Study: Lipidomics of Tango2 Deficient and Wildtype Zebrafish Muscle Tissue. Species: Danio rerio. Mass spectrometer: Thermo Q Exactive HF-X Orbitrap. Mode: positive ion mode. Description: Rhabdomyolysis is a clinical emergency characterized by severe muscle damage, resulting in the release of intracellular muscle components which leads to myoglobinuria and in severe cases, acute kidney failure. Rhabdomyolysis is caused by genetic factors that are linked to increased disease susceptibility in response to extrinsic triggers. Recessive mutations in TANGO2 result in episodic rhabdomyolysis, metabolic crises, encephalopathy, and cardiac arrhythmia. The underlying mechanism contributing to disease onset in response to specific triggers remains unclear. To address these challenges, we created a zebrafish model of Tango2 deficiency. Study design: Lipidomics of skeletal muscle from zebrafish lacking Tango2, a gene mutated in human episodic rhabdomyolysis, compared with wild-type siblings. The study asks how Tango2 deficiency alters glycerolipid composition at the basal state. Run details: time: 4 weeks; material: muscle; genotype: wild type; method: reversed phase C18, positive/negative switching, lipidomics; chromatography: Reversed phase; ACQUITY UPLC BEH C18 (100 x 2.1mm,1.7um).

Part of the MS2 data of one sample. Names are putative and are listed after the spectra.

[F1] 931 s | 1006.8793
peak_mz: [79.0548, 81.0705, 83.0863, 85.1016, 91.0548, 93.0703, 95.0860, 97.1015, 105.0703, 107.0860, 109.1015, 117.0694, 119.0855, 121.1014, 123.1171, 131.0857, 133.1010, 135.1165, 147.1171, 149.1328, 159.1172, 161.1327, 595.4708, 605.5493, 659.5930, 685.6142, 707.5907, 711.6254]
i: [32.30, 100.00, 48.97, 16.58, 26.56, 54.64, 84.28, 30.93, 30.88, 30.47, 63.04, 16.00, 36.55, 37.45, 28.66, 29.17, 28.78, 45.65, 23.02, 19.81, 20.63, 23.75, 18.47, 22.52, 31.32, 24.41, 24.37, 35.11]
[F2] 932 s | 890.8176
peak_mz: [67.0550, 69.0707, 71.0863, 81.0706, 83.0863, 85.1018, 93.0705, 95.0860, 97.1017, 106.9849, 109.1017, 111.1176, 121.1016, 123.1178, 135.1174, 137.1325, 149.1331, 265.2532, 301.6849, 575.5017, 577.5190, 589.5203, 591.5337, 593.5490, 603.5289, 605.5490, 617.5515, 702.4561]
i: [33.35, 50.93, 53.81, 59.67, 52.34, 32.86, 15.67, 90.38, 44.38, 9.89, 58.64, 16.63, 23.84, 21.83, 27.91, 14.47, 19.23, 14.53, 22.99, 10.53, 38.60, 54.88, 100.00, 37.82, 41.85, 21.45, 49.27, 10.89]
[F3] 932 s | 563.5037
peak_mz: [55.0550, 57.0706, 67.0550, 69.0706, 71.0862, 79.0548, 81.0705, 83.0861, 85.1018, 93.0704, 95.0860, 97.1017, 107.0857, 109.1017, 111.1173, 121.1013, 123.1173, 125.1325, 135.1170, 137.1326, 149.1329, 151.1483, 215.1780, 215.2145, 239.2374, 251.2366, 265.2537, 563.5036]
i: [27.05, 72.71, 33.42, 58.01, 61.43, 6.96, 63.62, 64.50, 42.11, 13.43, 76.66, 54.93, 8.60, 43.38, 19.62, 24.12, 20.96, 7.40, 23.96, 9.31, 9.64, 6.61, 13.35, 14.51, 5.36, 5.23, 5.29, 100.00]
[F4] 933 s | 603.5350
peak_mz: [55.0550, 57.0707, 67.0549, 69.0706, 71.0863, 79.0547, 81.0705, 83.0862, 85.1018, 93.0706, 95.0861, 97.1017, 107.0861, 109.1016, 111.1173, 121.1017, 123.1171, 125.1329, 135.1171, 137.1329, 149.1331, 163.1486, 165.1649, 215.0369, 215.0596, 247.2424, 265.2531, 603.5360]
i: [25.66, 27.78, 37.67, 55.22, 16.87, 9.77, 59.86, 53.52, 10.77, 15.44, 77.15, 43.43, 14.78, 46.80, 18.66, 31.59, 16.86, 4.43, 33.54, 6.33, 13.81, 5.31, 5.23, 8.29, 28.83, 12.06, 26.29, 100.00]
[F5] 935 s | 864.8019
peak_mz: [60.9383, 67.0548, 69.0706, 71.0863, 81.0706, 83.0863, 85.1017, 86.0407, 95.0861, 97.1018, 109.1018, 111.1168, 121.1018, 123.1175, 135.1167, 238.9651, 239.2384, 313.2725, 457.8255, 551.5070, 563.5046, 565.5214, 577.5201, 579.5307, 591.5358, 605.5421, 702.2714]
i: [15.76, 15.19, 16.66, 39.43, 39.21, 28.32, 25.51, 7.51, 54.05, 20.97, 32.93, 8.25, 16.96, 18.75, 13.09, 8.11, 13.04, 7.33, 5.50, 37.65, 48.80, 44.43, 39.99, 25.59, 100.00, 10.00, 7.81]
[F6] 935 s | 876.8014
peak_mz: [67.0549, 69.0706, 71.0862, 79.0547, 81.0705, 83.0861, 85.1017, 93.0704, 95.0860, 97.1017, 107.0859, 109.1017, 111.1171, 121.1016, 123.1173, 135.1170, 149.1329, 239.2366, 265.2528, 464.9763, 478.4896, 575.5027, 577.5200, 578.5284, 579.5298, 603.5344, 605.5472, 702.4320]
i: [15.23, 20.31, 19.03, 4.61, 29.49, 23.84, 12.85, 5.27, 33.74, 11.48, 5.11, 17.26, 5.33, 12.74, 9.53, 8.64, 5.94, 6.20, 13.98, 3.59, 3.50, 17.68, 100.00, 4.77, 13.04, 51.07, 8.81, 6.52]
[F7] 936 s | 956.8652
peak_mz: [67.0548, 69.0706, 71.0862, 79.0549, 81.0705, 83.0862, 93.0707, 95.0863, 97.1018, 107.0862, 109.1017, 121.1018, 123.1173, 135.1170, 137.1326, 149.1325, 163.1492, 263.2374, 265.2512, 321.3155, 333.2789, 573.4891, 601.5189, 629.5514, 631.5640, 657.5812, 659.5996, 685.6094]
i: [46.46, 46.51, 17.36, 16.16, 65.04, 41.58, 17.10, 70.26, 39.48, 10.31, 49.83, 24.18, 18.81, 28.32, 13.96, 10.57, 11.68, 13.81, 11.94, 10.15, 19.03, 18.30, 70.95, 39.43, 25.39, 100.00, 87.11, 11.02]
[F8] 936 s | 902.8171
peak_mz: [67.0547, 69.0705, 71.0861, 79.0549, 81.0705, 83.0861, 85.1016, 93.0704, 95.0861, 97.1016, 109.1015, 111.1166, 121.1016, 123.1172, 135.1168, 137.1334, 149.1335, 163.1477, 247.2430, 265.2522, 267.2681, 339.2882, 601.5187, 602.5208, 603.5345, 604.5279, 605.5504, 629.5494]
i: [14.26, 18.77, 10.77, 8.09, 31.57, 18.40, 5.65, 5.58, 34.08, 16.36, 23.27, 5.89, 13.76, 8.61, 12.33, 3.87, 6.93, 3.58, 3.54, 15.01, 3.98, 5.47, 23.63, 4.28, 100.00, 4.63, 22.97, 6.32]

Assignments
F1 (1006.8793): Likely formula C65H112O6 ([M+NH4]+, ion C65H116NO6+). Class: Glycerolipids.
Peak formulas, by exact mass: m/z 79.0548 C6H7+; m/z 81.0705 C6H9+; m/z 83.0863 C6H11+; m/z 85.1016 C6H13+; m/z 91.0548 C7H7+; m/z 93.0703 C7H9+; m/z 95.0860 C7H11+; m/z 97.1015 C7H13+; m/z 105.0703 C8H9+; m/z 107.0860 C8H11+; m/z 109.1015 C8H13+; m/z 119.0855 C9H11+; m/z 121.1014 C9H13+; m/z 123.1171 C9H15+; m/z 131.0857 C10H11+; m/z 133.1010 C10H13+; m/z 135.1165 C10H15+; m/z 147.1171 C11H15+; m/z 149.1328 C11H17+; m/z 159.1172 C12H15+; m/z 161.1327 C12H17+; m/z 685.6142 C45H81O4+
F2 (890.8176): Lipid: TG 53:2 (C56H104O6, [M+NH4]+).
Peak formulas, by exact mass: m/z 67.0550 C5H7+; m/z 69.0707 C5H9+; m/z 71.0863 C5H11+; m/z 81.0706 C6H9+; m/z 83.0863 C6H11+; m/z 85.1018 C6H13+; m/z 93.0705 C7H9+; m/z 95.0860 C7H11+; m/z 97.1017 C7H13+; m/z 109.1017 C8H13+; m/z 111.1176 C8H15+; m/z 121.1016 C9H13+; m/z 123.1178 C9H15+; m/z 135.1174 C10H15+; m/z 137.1325 C10H17+; m/z 149.1331 C11H17+; m/z 265.2532 C18H33O+; m/z 589.5203 C38H69O4+; m/z 617.5515 C40H73O4+
F3 (563.5037): Ion formula C36H67O4+; adduct and structure open. Class: Glycerolipids.
Peak formulas, by exact mass: m/z 55.0550 C4H7+; m/z 57.0706 C4H9+; m/z 67.0550 C5H7+; m/z 69.0706 C5H9+; m/z 71.0862 C5H11+; m/z 79.0548 C6H7+; m/z 81.0705 C6H9+; m/z 83.0861 C6H11+; m/z 85.1018 C6H13+; m/z 93.0704 C7H9+; m/z 95.0860 C7H11+; m/z 97.1017 C7H13+; m/z 107.0857 C8H11+; m/z 109.1017 C8H13+; m/z 111.1173 C8H15+; m/z 121.1013 C9H13+; m/z 123.1173 C9H15+; m/z 125.1325 C9H17+; m/z 135.1170 C10H15+; m/z 137.1326 C10H17+; m/z 149.1329 C11H17+; m/z 151.1483 C11H19+; m/z 239.2374 C16H31O+; m/z 265.2537 C18H33O+; m/z 563.5036 C36H67O4+ precursor
F4 (603.5350): Ion formula C39H71O4+; adduct and structure open. Class: Glycerolipids.
Peak formulas, by exact mass: m/z 55.0550 C4H7+; m/z 57.0707 C4H9+; m/z 67.0549 C5H7+; m/z 69.0706 C5H9+; m/z 71.0863 C5H11+; m/z 79.0547 C6H7+; m/z 81.0705 C6H9+; m/z 83.0862 C6H11+; m/z 85.1018 C6H13+; m/z 93.0706 C7H9+; m/z 95.0861 C7H11+; m/z 97.1017 C7H13+; m/z 107.0861 C8H11+; m/z 109.1016 C8H13+; m/z 111.1173 C8H15+; m/z 121.1017 C9H13+; m/z 123.1171 C9H15+; m/z 125.1329 C9H17+; m/z 135.1171 C10H15+; m/z 137.1329 C10H17+; m/z 149.1331 C11H17+; m/z 163.1486 C12H19+; m/z 165.1649 C12H21+; m/z 247.2424 C18H31+; m/z 265.2531 C18H33O+; m/z 603.5360 C39H71O4+ precursor
F5 (864.8019): [M+NH4]+ of TG 51:1, C54H102O6 (rule-based lipid annotation). Sum composition; the individual chains are not resolved.
Peak formulas, by exact mass: m/z 67.0548 C5H7+; m/z 69.0706 C5H9+; m/z 71.0863 C5H11+; m/z 81.0706 C6H9+; m/z 83.0863 C6H11+; m/z 85.1017 C6H13+; m/z 95.0861 C7H11+; m/z 97.1018 C7H13+; m/z 109.1018 C8H13+; m/z 111.1168 C8H15+; m/z 121.1018 C9H13+; m/z 123.1175 C9H15+; m/z 135.1167 C10H15+; m/z 239.2384 C16H31O+; m/z 551.5070 C35H67O4+; m/z 563.5046 C36H67O4+; m/z 565.5214 C36H69O4+; m/z 577.5201 C37H69O4+; m/z 591.5358 C38H71O4+; m/z 605.5421 C38H71NO4+•
F6 (876.8014): Level 3: TG 52:2 | C55H102O6 | [M+NH4]+.
Peak formulas, by exact mass: m/z 67.0549 C5H7+; m/z 69.0706 C5H9+; m/z 71.0862 C5H11+; m/z 79.0547 C6H7+; m/z 81.0705 C6H9+; m/z 83.0861 C6H11+; m/z 85.1017 C6H13+; m/z 93.0704 C7H9+; m/z 95.0860 C7H11+; m/z 97.1017 C7H13+; m/z 107.0859 C8H11+; m/z 109.1017 C8H13+; m/z 111.1171 C8H15+; m/z 121.1016 C9H13+; m/z 123.1173 C9H15+; m/z 135.1170 C10H15+; m/z 149.1329 C11H17+; m/z 265.2528 C18H33O+; m/z 577.5200 C37H69O4+
F7 (956.8652): Lipid: TG 58:4 (C61H110O6, [M+NH4]+).
Peak formulas, by exact mass: m/z 67.0548 C5H7+; m/z 69.0706 C5H9+; m/z 71.0862 C5H11+; m/z 79.0549 C6H7+; m/z 81.0705 C6H9+; m/z 83.0862 C6H11+; m/z 93.0707 C7H9+; m/z 95.0863 C7H11+; m/z 97.1018 C7H13+; m/z 107.0862 C8H11+; m/z 109.1017 C8H13+; m/z 121.1018 C9H13+; m/z 123.1173 C9H15+; m/z 135.1170 C10H15+; m/z 137.1326 C10H17+; m/z 149.1325 C11H17+; m/z 163.1492 C12H19+; m/z 263.2374 C18H31O+; m/z 321.3155 C22H41O+; m/z 573.4891 C37H65O4+; m/z 629.5514 C41H73O4+; m/z 659.5996 C43H79O4+
F8 (902.8171): [M+NH4]+ of TG 54:3, C57H104O6 (rule-based lipid annotation).
Peak formulas, by exact mass: m/z 67.0547 C5H7+; m/z 69.0705 C5H9+; m/z 71.0861 C5H11+; m/z 79.0549 C6H7+; m/z 81.0705 C6H9+; m/z 83.0861 C6H11+; m/z 85.1016 C6H13+; m/z 93.0704 C7H9+; m/z 95.0861 C7H11+; m/z 97.1016 C7H13+; m/z 109.1015 C8H13+; m/z 111.1166 C8H15+; m/z 121.1016 C9H13+; m/z 123.1172 C9H15+; m/z 135.1168 C10H15+; m/z 149.1335 C11H17+
